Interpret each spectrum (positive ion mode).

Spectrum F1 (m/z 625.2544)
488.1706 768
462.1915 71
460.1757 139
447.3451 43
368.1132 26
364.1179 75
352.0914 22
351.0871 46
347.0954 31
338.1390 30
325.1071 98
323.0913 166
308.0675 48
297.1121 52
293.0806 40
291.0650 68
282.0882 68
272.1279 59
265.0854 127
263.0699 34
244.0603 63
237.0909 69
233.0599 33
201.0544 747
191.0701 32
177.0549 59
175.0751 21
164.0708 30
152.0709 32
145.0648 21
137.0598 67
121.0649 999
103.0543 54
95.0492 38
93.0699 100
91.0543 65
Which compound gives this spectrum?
Likely formula C36H36N2O8 ([M+H]+, ion C36H37N2O8+). RT 570 s.
Structure candidates for C36H36N2O8 [M+H]+, most likely first: 0.10 Cannabisin D, COc1cc(C2c3cc(O)c(OC)cc3C=C(C(=O)NCCc3ccc(O)cc3)C2C(=O)NCCc2ccc(O)cc2)ccc1O | 0.09 Grossamide or its isomer, COc1cc(C2Oc3c(OC)cc(C=CC(=O)NCCc4ccc(O)cc4)cc3C2C(=O)NCCc2ccc(O)cc2)ccc1O | 0.05 Heliotropamide, COc1cc(C=C2C(=O)N(CCc3ccc(O)cc3)C(c3ccc(O)c(OC)c3)C2C(=O)NCCc2ccc(O)cc2)ccc1O | 0.05 COc1cc(C=C(C(=O)NCCc2ccc(O)cc2)C(=Cc2ccc(O)c(OC)c2)C(=O)NCCc2ccc(O)cc2)ccc1O | 0.05 COc1cc(C2c3cc(O)c(OC)cc3C(=CC(=O)NCCc3ccc(O)cc3)C2C(=O)NCCc2ccc(O)cc2)ccc1O | 0.66 not listed

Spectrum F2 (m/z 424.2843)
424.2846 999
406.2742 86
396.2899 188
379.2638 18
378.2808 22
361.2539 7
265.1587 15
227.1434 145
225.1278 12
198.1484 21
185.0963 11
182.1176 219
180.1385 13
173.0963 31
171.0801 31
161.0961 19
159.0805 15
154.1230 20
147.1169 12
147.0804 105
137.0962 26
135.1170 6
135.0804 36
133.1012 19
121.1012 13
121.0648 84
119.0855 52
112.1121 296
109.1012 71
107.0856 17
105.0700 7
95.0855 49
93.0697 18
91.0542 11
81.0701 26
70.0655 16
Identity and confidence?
Ion formula C27H38NO3+; adduct and structure open. RT 675 s.

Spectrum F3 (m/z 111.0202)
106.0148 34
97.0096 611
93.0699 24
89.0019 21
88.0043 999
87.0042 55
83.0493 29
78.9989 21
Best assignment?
Not annotated. RT 564 s.

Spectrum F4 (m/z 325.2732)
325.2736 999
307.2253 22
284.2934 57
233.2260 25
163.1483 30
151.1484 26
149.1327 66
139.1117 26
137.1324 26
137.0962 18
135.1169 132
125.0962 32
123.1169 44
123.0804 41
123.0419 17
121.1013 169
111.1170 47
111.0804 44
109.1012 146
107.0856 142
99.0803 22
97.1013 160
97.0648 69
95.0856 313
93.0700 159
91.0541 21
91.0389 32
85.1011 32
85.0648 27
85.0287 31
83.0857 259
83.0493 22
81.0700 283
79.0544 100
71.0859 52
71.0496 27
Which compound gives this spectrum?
Ion formula C20H37O3+; adduct and structure open. Class: Glycerolipids. RT 734 s.

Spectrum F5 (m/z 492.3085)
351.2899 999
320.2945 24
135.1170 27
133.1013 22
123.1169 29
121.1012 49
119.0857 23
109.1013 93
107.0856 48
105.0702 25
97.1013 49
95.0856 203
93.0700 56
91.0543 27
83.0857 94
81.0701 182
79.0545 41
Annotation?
lysophosphatidylethanolamine; LPE 19:2; C24H46NO7P; [M+H]+. Double-bond position and branching are not determined. RT 740 s.

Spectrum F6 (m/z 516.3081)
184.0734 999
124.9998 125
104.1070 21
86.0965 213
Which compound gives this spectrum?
[M+H]+ of LPC 18:4, C26H46NO7P. RT 661 s.

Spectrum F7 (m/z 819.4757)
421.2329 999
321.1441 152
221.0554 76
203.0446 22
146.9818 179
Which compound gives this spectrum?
Ion formula C36H78NaO14P2+; adduct and structure open. Class: Organic phosphoric acids and derivatives. RT 746 s.

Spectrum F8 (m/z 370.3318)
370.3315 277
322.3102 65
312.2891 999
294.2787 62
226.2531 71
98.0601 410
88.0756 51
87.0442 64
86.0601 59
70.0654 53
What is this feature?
Likely formula C22H43NO3 ([M+H]+, ion C22H44NO3+). RT 622 s.

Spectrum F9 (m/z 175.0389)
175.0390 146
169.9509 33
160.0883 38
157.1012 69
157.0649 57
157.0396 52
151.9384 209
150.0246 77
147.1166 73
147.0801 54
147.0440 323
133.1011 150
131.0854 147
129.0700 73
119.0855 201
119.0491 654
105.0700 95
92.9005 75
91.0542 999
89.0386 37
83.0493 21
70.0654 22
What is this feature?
Ion formula C10H7O3+; adduct and structure open. Possibly formed in the source. RT 615 s.

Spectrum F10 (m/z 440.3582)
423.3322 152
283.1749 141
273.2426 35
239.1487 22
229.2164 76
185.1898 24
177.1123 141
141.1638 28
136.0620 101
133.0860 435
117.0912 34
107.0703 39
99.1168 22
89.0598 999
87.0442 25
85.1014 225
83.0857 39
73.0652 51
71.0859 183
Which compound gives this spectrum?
Likely formula C22H46O7 ([M+NH4]+, ion C22H50NO7+). RT 743 s.
Structure candidates for C22H46O7 [M+NH4]+, most likely first: 0.45 CCCCCCCCCCOCCOCCOCCOCCOCCOCCO | 0.06 CC(C)CCCCCCCOCCOCCOCCOCCOCCOCCO | 0.49 not listed

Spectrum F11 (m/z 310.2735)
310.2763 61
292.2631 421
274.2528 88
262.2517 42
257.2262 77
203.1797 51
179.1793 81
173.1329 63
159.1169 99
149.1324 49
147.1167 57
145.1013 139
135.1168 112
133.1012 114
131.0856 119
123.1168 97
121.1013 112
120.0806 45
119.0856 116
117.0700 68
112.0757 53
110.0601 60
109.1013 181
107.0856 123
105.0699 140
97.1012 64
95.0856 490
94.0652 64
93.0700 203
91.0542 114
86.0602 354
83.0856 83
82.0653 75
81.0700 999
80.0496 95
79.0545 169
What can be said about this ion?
Ion formula C19H36NO2+; adduct and structure open. RT 590 s.

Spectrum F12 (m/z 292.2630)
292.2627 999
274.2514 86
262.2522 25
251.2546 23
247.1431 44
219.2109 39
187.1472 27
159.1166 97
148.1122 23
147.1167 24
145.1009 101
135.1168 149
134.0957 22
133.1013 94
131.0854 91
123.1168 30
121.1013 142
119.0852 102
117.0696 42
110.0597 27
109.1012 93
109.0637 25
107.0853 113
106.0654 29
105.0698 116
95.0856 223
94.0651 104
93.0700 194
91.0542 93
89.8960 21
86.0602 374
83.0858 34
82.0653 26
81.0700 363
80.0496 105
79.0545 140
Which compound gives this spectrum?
Ion formula C19H34NO+; adduct and structure open. May be an in-source fragment of F11. RT 591 s.

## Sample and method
Organism: Solanum lycopersicum
Mass spectrometer: Q Exactive
Sample: method: Scherzo column, positive ESI, Q Exactive; time: 2 days post planting; material: Seedling; extract: methanol-water (1:1)
Project: Tomato Endophyte Positive Mode
